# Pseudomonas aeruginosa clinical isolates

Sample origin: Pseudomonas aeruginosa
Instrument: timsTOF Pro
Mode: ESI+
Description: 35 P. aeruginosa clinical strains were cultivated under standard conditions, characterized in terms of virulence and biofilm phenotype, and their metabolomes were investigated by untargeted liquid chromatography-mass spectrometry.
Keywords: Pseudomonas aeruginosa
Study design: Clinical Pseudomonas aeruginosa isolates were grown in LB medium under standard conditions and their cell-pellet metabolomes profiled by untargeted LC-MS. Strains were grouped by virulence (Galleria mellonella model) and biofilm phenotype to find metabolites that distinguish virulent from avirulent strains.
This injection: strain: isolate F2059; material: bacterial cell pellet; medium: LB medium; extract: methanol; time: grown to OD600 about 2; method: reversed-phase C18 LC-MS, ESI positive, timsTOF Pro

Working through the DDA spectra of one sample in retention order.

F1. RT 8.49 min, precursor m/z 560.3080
70.0648 100.0 C4H8N+, 72.0808 3.6, 84.0807 11.6 C5H10N+, 86.0964 19.3 C5H12N+, 87.0544 2.6, 87.0998 3.5, 91.0523 3.0, 98.0614 3.5, 104.0528 2.7, 110.0721 2.4, 116.0705 4.3 C5H10NO2+, 120.0799 8.7, 121.0845 4.1, 130.0511 2.1, 147.0753 2.3, 160.0887 2.2, 173.1298 3.7, 183.1124 2.9, 183.1490 25.9 C10H19N2O+, 184.1544 2.1, 187.1066 2.7, 211.1446 17.6 C11H19N2O2+, 213.1248 2.7, 216.1558 2.1, 217.1346 12.8 C13H17N2O+, 229.1546 10.5 C11H21N2O3+, 244.1687 2.2, 245.1302 9.2, 316.1870 31.5 C14H26N3O5+, 317.1904 3.0, 427.2799 2.8, 464.2599 4.1
Result: Likely formula C28H41N5O7 ([M+H]+, ion C28H42N5O7+). Likely class: Polypeptides. Estimated probability 0.97.
Ranked candidates for C28H41N5O7 [M+H]+: 0.19 CCC(C)C(NC(=O)C1CCCN1C(=O)C(Cc1ccccc1)NC(=O)C1CCCN1)C(=O)NC(CO)C(=O)O (in silico); 0.81 other

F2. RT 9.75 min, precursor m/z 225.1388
75.0259 1.4, 84.0452 1.9, 102.0461 1.6, 107.0940 1.4, 114.0471 2.6, 115.0568 4.0, 116.0605 1.6, 126.0459 1.1, 127.0544 4.3 C10H7+ (loss of C5H10N2), 128.0602 3.1, 130.0657 1.0, 131.0736 1.8, 137.0078 2.1, 140.0503 3.6 C10H6N+ (loss of C5H11N), 141.0575 3.5, 154.0656 30.0 C11H8N+ (loss of C4H9N), 155.0714 6.9, 156.0753 1.7, 168.0703 2.1, 170.0645 1.4, 178.0347 1.1, 179.0608 1.1, 181.0756 35.6 C12H9N2+ (loss of C3H8), 182.0848 49.1 C12H10N2+•, 183.0884 7.0, 195.0932 2.2, 207.0335 2.2, 209.1067 1.1, 225.1391 100.0 C15H17N2+ (precursor)
Result: Likely formula C15H16N2 ([M+H]+, ion C15H17N2+). Estimated probability 0.95.
Ranked candidates for C15H16N2 [M+H]+: 0.30 1-(2-methylpropyl)-9H-pyrido[3,4-b]indole, CC(C)Cc1nccc2c1[nH]c1ccccc12; 0.16 1-butyl-9H-pyrido[3,4-b]indole, CCCCc1nccc2c1[nH]c1ccccc12; 0.04 Marinoquinoline B, CC(C)Cc1nc2ccccc2c2cc[nH]c12; 0.50 other

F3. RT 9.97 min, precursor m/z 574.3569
70.0649 53.4 C4H8N+, 72.0806 10.7 C4H10N+, 84.0459 2.8, 86.0970 3.8 C5H12N+, 95.0600 2.5 C5H7N2+, 98.0593 7.1 C5H8NO+, 102.0539 2.4, 110.0729 4.5, 116.0702 5.1 C5H10NO2+, 120.0834 8.2, 126.0597 3.1, 136.0750 3.4 C8H10NO+, 138.0524 2.8 C5H9NNaO2+, 187.0723 4.5, 197.1305 3.3, 198.1311 2.4, 217.1342 3.3 C13H17N2O+, 225.1276 2.7 C16H17O+, 229.1548 10.0 C11H21N2O3+, 245.0995 2.4 C9H18NaO6+, 251.1356 3.8 C8H19N4O5+, 284.1263 2.5 C15H19NNaO3+, 318.2129 2.3, 364.2201 3.6, 374.2165 2.5 C17H29N5NaO3+, 377.2229 2.6, 404.7143 2.5, 461.2763 4.2, 462.2804 4.0, 473.2747 9.9, 474.2353 3.1, 475.2892 2.3 C23H40N4NaO5+ (loss of C5H9NO), 497.5808 2.7, 509.7281 2.4, 567.7501 2.3, 574.3564 100.0 C28H49N5NaO6+ (precursor)
Result: Likely formula C28H49N5O6 ([M+Na]+, ion C28H49N5NaO6+). Another ion of the same compound would help confirm this. Estimated probability 0.90.

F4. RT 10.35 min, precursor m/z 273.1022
77.0385 4.7 C6H5+, 103.0539 2.1 C8H7+, 117.0587 4.9, 128.0501 5.1 C9H6N+, 129.0465 3.3, 129.0575 2.5 C9H7N+•, 130.0641 8.1, 141.0691 1.7 C11H9+, 143.0717 3.5, 154.0654 3.2 C11H8N+, 165.0679 2.6, 189.0707 2.8 C15H9+ (loss of C3H4N2O), 190.0812 2.3, 191.0744 2.2, 192.0815 1.8 C14H10N+ (loss of C4H3NO), 201.0668 2.2, 202.0767 2.8, 203.0722 2.2, 210.0893 1.6, 216.0812 9.6 C16H10N+ (loss of C2H3NO), 217.0889 8.5 C16H11N+•, 218.0931 1.8, 227.0711 3.8, 228.0827 2.3, 229.0868 2.2, 241.0741 3.1, 242.0849 6.8 C17H10N2+•, 243.0916 24.2 C17H11N2+ (loss of CH2O), 244.0943 3.3, 245.1057 3.2, 253.0774 1.7, 255.0916 13.8 C18H11N2+ (loss of H2O), 256.1001 11.4 C18H12N2+•, 257.1028 4.8, 271.0864 8.9, 273.1025 100.0 C18H13N2O+ (precursor)
Result: Likely formula C18H12N2O ([M+H]+, ion C18H13N2O+). Estimated probability 0.93.
Ranked candidates for C18H12N2O [M+H]+: 0.07 3-(quinolin-6-ylmethylidene)-1H-indol-2-one, O=C1Nc2ccccc2C1=Cc1ccc2ncccc2c1; 0.04 3-(quinolin-4-ylmethylidene)-1H-indol-2-one, O=C1Nc2ccccc2C1=Cc1ccnc2ccccc12; 0.89 other

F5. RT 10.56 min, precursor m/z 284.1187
57.0683 1.3, 59.0322 1.2, 110.1037 1.2, 111.0441 1.0, 113.0391 2.4 C9H5+, 114.0336 0.8, 115.0545 16.5 C9H7+, 116.0492 2.2 C8H6N+, 117.0586 1.0, 126.0970 1.2, 138.0345 1.3, 140.0492 33.9 C10H6N+, 141.0498 4.2, 142.0477 1.0, 142.0612 0.9, 166.0549 2.3, 167.0606 18.2 C11H7N2+, 168.0661 5.5, 181.0757 0.9, 185.0727 1.8, 206.0858 0.9, 208.1677 0.9, 212.0819 2.1, 212.1454 1.0, 229.0856 1.3, 239.1374 1.3, 243.0996 1.5, 244.1164 1.1, 255.0766 1.0, 255.0936 4.4, 256.1030 5.2, 257.1043 3.8, 276.1341 1.2, 281.0963 0.9, 282.1026 7.6, 284.1186 100.0 C19H14N3+ (precursor)
Result: Likely formula C19H13N3 ([M+H]+, ion C19H14N3+). Estimated probability 0.96.
Ranked candidates for C19H13N3 [M+H]+: 0.41 Eudistomin U, c1ccc2c(-c3nccc4c3[nH]c3ccccc34)c[nH]c2c1; 0.11 Marinoquinoline E, c1ccc2c(c1)nc(-c1c[nH]c3ccccc13)c1[nH]ccc12; 0.04 4-(1H-indol-2-yl)-3H-pyrrolo[2,3-c]quinoline, c1ccc2[nH]c(-c3nc4ccccc4c4cc[nH]c34)cc2c1; 0.04 2-(1H-indol-3-yl)-1H-perimidine, c1cc2c3c(cccc3c1)NC(c1c[nH]c3ccccc13)=N2; 0.40 other

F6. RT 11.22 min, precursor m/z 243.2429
72.0801 100.0 C4H10N+, 79.0520 12.1, 83.0482 7.7, 97.0671 7.2, 112.9217 6.4, 130.0664 8.8, 133.0654 14.2, 136.0901 7.5, 155.1431 27.1 C10H19O+ (loss of C4H12N2), 167.0631 10.1, 172.1655 9.5, 198.0928 9.0, 224.0710 11.6, 225.0856 8.2, 226.2164 31.2 C14H28NO+ (loss of NH3), 227.2213 9.8
Result: Likely formula C14H30N2O ([M+H]+, ion C14H31N2O+). Estimated probability 0.98.

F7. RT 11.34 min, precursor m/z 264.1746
70.0647 11.9 C4H8N+, 79.0537 2.6 C6H7+, 91.0544 70.8 C7H7+ benzyl/tropylium, 92.0578 4.1, 103.0547 3.1 C8H7+, 105.0700 65.0 C8H9+, 106.0734 4.6, 115.0544 11.3 C9H7+, 117.0701 62.6 C9H9+, 118.0737 4.6, 128.0622 7.5, 129.0697 10.6 C10H9+, 141.0703 5.9 C11H9+, 155.0602 2.4, 155.0854 21.9 C12H11+, 165.0697 5.3 C13H9+ (loss of C6H13N), 178.0777 18.5 C14H10+•, 179.0851 12.0 C14H11+ (loss of C5H11N), 189.0699 6.4, 190.0770 4.7, 191.0858 47.7 C15H11+ (loss of C4H11N), 192.0907 8.4, 193.1008 3.9 C15H13+ (loss of C4H9N), 202.0778 15.5, 203.0854 14.4, 204.0933 8.7, 205.1013 18.0 C16H13+ (*C=C1c2ccccc2CCc2ccccc21), 206.1050 2.4, 207.1174 3.6 C16H15+ (*C=C1c2ccccc2CCc2ccccc21), 215.0851 3.3, 217.1015 6.2, 218.1094 17.1 C17H14+•, 219.1124 2.5, 233.1327 100.0 C18H17+ (loss of CH5N), 234.1360 16.6, 264.1749 32.4 C19H22N+ (precursor)
Result: [M+H]+ of Nortriptyline (C19H21N); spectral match. CNCCC=C1c2ccccc2CCc2ccccc21 Regioisomers cannot be ruled out by MS2.

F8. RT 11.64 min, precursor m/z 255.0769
65.0382 22.5 C5H5+, 84.9621 12.3, 91.0550 13.5 C7H7+, 97.9932 12.3, 103.0092 8.7, 112.0853 6.3, 117.0576 15.3 C8H7N+•, 123.0844 12.0, 127.0540 9.9 C10H7+, 128.0494 14.7 C9H6N+, 140.0522 12.6, 154.0652 84.7 C11H8N+, 155.0608 29.7 C10H7N2+, 155.0715 9.9, 159.1161 7.5, 169.1203 14.4, 177.0488 12.9, 180.0708 22.8, 181.0746 60.6, 182.0933 11.4, 183.9139 5.7, 187.9210 14.7, 191.0596 10.5 C13H7N2+ (loss of CH2O2 + H2O), 209.0712 100.0 C13H9N2O+ (loss of CH2O2), 210.0726 52.8, 213.0691 12.3, 214.0762 13.5, 227.0817 22.2 C13H11N2O2+ (loss of CO), 228.0882 5.1, 237.0632 18.9, 238.0682 11.4
Result: Likely formula C14H10N2O3 ([M+H]+, ion C14H11N2O3+). Estimated probability 0.96.

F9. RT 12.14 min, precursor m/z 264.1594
71.0854 10.6 C5H11+, 79.0449 14.5, 84.0786 17.7, 91.0546 56.9 C7H7+, 93.0689 14.1, 103.0548 15.3 C8H7+, 105.0446 29.8, 114.0322 10.6, 120.0803 100.0 C8H10N+, 120.9767 26.3, 121.0850 12.9, 125.0589 12.5 C7H9O2+, 127.0561 18.8, 129.0692 9.0 C10H9+, 130.0620 14.1, 149.0601 21.2 C9H9O2+, 161.0734 9.0, 166.0858 55.7 C9H12NO2+ (loss of C6H10O), 178.0786 9.0, 180.8291 5.9, 189.0701 27.4, 191.0865 18.0, 202.0783 20.0, 217.1024 9.4, 223.0799 8.6, 225.0643 10.2, 233.1348 22.7
Result: Likely formula C15H21NO3 ([M+H]+, ion C15H22NO3+). Estimated probability 0.97.
Ranked candidates for C15H21NO3 [M+H]+: 0.18 2-(4-methylpentanoylamino)-3-phenylpropanoic acid, CC(C)CCC(=O)NC(Cc1ccccc1)C(=O)O; 0.13 Phe-C6:0, CCCCCC(=O)NC(Cc1ccccc1)C(=O)O; 0.69 other

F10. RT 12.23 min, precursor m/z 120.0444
49.0050 9.0, 50.0191 9.0, 51.0209 12.3, 53.0389 39.7 C4H5+ (loss of C3HNO), 55.0489 15.5, 55.9338 15.9, 56.0488 7.6, 60.9729 24.5, 60.9856 14.8, 61.9722 13.7, 64.9689 14.1, 65.0385 52.3 C5H5+ (loss of C2HNO), 74.9294 12.3, 77.0381 23.8 C6H5+ (loss of HNCO), 78.0337 56.3 C5H4N+ (loss of C2H2O), 78.9835 43.7, 79.0458 19.9, 79.0534 13.0, 80.0487 100.0, 80.9792 11.6, 91.0417 14.4 C6H5N+•, 92.0493 10.8 C6H6N+ (loss of CO), 95.0478 8.7, 96.9947 14.4, 99.9474 5.1, 102.9787 17.0, 103.0535 9.0, 105.0451 20.9
Result: Likely formula C7H5NO ([M+H]+, ion C7H6NO+). Estimated probability 0.98.
Ranked candidates for C7H5NO [M+H]+: 0.33 Benzoxazole, c1ccc2ocnc2c1; 0.15 Anthranil, c1ccc2nocc2c1; 0.13 8-azabicyclo[5.1.0]octa-1(7),3,5-trien-2-one, O=c1ccccc2c1N2; 0.06 Phenyl isocyanate, O=C=Nc1ccccc1; 0.33 other

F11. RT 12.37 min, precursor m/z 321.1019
59.0733 25.1, 66.0340 33.3 C4H4N+, 77.0380 49.8 C6H5+, 93.0433 41.6, 94.0529 19.8 C5H6N2+•, 103.0528 33.3, 104.0566 15.0, 105.0473 22.7 C3H9N2S+, 106.0472 25.1, 110.0988 16.9, 118.0651 11.1 C8H8N+, 121.0416 15.5, 131.0602 33.8 C8H7N2+, 149.0064 15.5 C8H5OS+, 151.0667 9.7, 152.9986 18.8 C5H3N3OS+•, 156.0806 15.0 C11H10N+, 163.0607 14.0 C7H7N4O+, 165.0540 5.3 C9H9O3+, 166.9723 4.3, 167.0170 100.0 C8H7O2S+, 167.0366 15.0, 168.0206 14.5, 183.0694 11.6 C7H11N4S+, 211.0886 7.2, 222.1043 15.9, 239.1019 15.0, 240.1167 21.3, 304.0711 9.2
Result: Likely formula C14H16N4O3S ([M+H]+, ion C14H17N4O3S+). Estimated probability 0.91.
Ranked candidates for C14H16N4O3S [M+H]+: 0.38 Cc1cnc(C(=O)NCCc2ccc(S(N)(=O)=O)cc2)cn1; 0.04 Cc1cncc(C(=O)NCCc2ccc(S(N)(=O)=O)cc2)n1; 0.58 other

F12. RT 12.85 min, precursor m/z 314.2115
56.9619 12.9, 58.0741 12.9, 72.0773 10.0, 73.0832 15.6, 82.0758 12.1, 86.0952 13.2, 91.0531 4.1, 95.0889 15.0, 99.0817 10.0, 109.1028 13.8, 116.9677 11.8, 120.0433 7.6, 123.0814 8.8 C8H11O+, 128.0097 12.4, 128.0619 6.5, 130.0687 13.8, 142.0647 7.9 C10H8N+, 159.0680 85.6 C10H9NO+•, 166.0523 9.1, 173.1295 10.3, 184.0809 10.6, 209.0882 8.8, 241.1464 6.8, 259.2063 8.2 C18H27O+ (loss of C2HNO), 260.0977 7.9, 296.2007 100.0 C20H26NO+ (loss of H2O), 314.2144 6.8 C20H28NO2+ (precursor)
Result: Composition C20H28NO2+; not identified further. Estimated probability 0.97.
Ranked candidates for C20H27NO2 [M+H]+: 0.33 Oxilorphan, Oc1ccc2c(c1)C13CCCCC1(O)C(C2)N(CC1CC1)CC3; 0.07 Kobusine, C=C1C2CC3C4N5CC6(C)CCCC47C6C5CC3(C1O)C7C2O; 0.60 other

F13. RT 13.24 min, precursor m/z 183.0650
55.0168 18.8, 56.9422 21.1, 65.0378 24.4 C5H5+, 67.0549 9.3 C5H7+, 75.0229 10.6, 81.0707 8.0 C6H9+, 86.1037 11.3, 91.0525 4.0, 95.0508 8.3, 97.9707 17.8, 105.0467 6.8, 115.0555 9.0, 123.0447 100.0 C7H7O2+ (loss of C2H4O2), 129.0264 7.8, 137.0597 14.6 C8H9O2+ (loss of CH2O2)
Result: Composition C9H11O4+; not identified further. Estimated probability 1.00.

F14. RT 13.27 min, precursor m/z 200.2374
55.0543 5.8 C4H7+, 56.9652 3.5, 57.0693 37.5 C4H9+, 67.0556 3.9, 69.0697 4.1 C5H9+, 71.0856 29.8 C5H11+, 72.0892 2.5, 72.9862 5.4, 83.0867 3.1, 85.1016 15.9 C6H13+, 98.9652 3.0, 101.0584 2.7, 114.9950 4.4, 115.0583 3.5, 116.9764 10.5, 117.9781 2.5, 118.9793 7.1, 120.0234 3.6, 121.1040 4.0, 124.9660 3.5, 126.0340 6.3, 128.0634 2.7, 128.1055 3.0, 135.9469 3.5, 140.9592 4.9, 144.0571 2.9, 155.0835 4.5, 156.1003 3.8, 157.0656 3.8, 159.0805 13.5, 160.0805 2.5, 170.0814 4.4, 171.0814 3.4, 181.0820 2.9, 189.1629 3.4, 200.2385 100.0 C13H30N+ (precursor)
Result: Composition C13H30N+; not identified further. Likely class: Organonitrogen compounds. Estimated probability 1.00.

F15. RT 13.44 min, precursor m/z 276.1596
55.0544 71.0 C4H7+, 57.0693 58.2 C4H9+, 58.0370 7.6, 58.0731 9.2, 69.0698 6.5 C5H9+, 80.0592 6.5, 80.9480 10.2, 97.1011 69.5 C7H13+, 98.1051 5.9, 103.0534 6.8 C8H7+, 104.0498 12.0 C7H6N+, 106.0658 6.7 C7H8N+, 107.0855 13.3 C8H11+, 109.1007 20.7 C8H13+, 125.0952 37.2, 126.0443 5.9, 127.1132 22.5, 129.0569 7.6, 132.0452 100.0 C8H6NO+, 134.0610 37.9 C8H8NO+, 141.0538 7.9, 146.0616 17.4, 148.0404 7.4 C8H6NO2+, 160.0397 24.8 C9H6NO2+, 163.0508 6.8, 170.0139 6.7, 178.0502 28.1 C9H8NO3+ (loss of C7H14), 191.0993 6.7, 198.9298 5.9, 212.9220 5.9, 230.1548 11.3 C15H20NO+ (loss of CH2O2), 231.0926 6.3, 235.1680 6.8, 247.9811 6.3, 259.1511 6.7, 276.1579 7.4 C16H22NO3+ (precursor)
Result: Likely formula C16H21NO3 ([M+H]+, ion C16H22NO3+). Estimated probability 0.92.
Ranked candidates for C16H21NO3 [M+H]+: 0.33 3-Heptyl-3-hydroxy-2,4(1H,3H)-quinoline-dione, CCCCCCCC1(O)C(=O)c2ccccc2N=C1O; 0.06 2-heptyl-4-hydroxy-1-oxido-4H-quinolin-1-ium-3-one, CCCCCCCC1=[N+]([O-])c2ccccc2C(O)C1=O; 0.61 other

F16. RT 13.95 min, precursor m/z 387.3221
55.0540 2.7, 69.0700 2.3 C5H9+, 70.0648 30.7 C4H8N+, 113.0701 2.5, 115.0869 100.0 C5H11N2O+, 116.0708 19.9 C5H10NO2+, 133.0968 5.7 C5H13N2O2+, 141.0663 2.1, 159.0768 2.2 C6H11N2O3+, 333.2880 2.2
Result: Level 3: C21H42N2O4 | [M+H]+ | 3-hydroxyhexadecanoyl ornithine or isomer | CCCCCCCCCCCCCC(O)CC(=O)NC(CCCN)C(=O)O Chain, branch and double-bond positions are not determined.

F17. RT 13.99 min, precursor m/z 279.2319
55.0172 48.6 C3H3O+, 55.0541 30.1 C4H7+, 67.0519 17.6, 71.0854 12.7 C5H11+, 77.0376 19.7, 79.0539 64.7 C6H7+, 81.0695 100.0 C6H9+, 82.9483 15.9, 83.0486 20.5 C5H7O+, 85.0687 13.3, 91.0534 37.3 C7H7+, 93.0706 82.4 C7H9+, 95.0474 13.3, 95.0857 85.0 C7H11+, 99.0446 13.3 C5H7O2+, 105.0462 19.9, 107.0863 54.6 C8H11+, 109.1014 48.0 C8H13+, 119.0853 14.5 C9H11+, 121.0657 16.8 C8H9O+, 121.1004 75.4 C9H13+, 131.0853 25.7 C10H11+, 137.1303 21.1, 145.1032 26.3, 147.1159 55.2, 149.0986 18.2, 159.1182 15.0, 160.1245 12.4 C12H16+•, 161.1343 17.3, 163.1472 16.8, 177.1278 14.7 C12H17O+, 219.2081 20.2, 233.1462 11.8, 243.2113 34.7 C18H27+ (loss of 2 H2O), 261.2167 11.8, 279.2347 15.0 C18H31O2+ (precursor)
Result: Composition C18H31O2+; not identified further. Likely class: Fatty Acyls. Estimated probability 1.00.

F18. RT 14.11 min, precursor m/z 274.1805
57.0695 1.4 C4H9+, 71.0893 1.3, 77.0388 1.4 C6H5+, 89.0412 2.7, 92.0464 1.6, 99.0833 1.5, 117.0565 2.3, 118.0665 1.6, 120.0397 1.4, 125.0362 1.3, 125.0471 1.3, 128.0490 2.4 C9H6N+, 129.0438 1.3, 130.0654 13.8 C9H8N+, 131.0490 1.6 C9H7O+, 143.0725 1.6, 143.0851 1.6 C11H11+, 144.0448 6.3 C9H6NO+, 145.0502 1.9, 158.0607 14.6 C10H8NO+, 159.0677 27.3 C10H9NO+•, 159.1205 1.4, 160.0727 4.5, 162.0551 10.7 C9H8NO2+, 172.0748 10.1, 174.0564 1.3, 175.0634 1.5, 176.0813 1.5, 184.0754 1.2, 185.0750 1.5, 186.0935 8.2, 187.0938 2.4, 196.0527 1.8, 200.1088 1.3, 202.0822 2.0, 274.1808 100.0 C17H24NO2+ (precursor)
Result: Likely formula C17H23NO2 ([M+H]+, ion C17H24NO2+). Likely class: Quinolines and derivatives. Estimated probability 0.96.
Ranked candidates for C17H23NO2 [M+H]+: 0.23 2-n-octyl-4-hydroxyquinoline N-oxide, CCCCCCCCc1cc(O)c2ccccc2[n+]1[O-]; 0.03 2-heptyl-1-methoxy-4(1H)-quinolinone, CCCCCCCc1cc(=O)c2ccccc2n1OC; 0.74 other
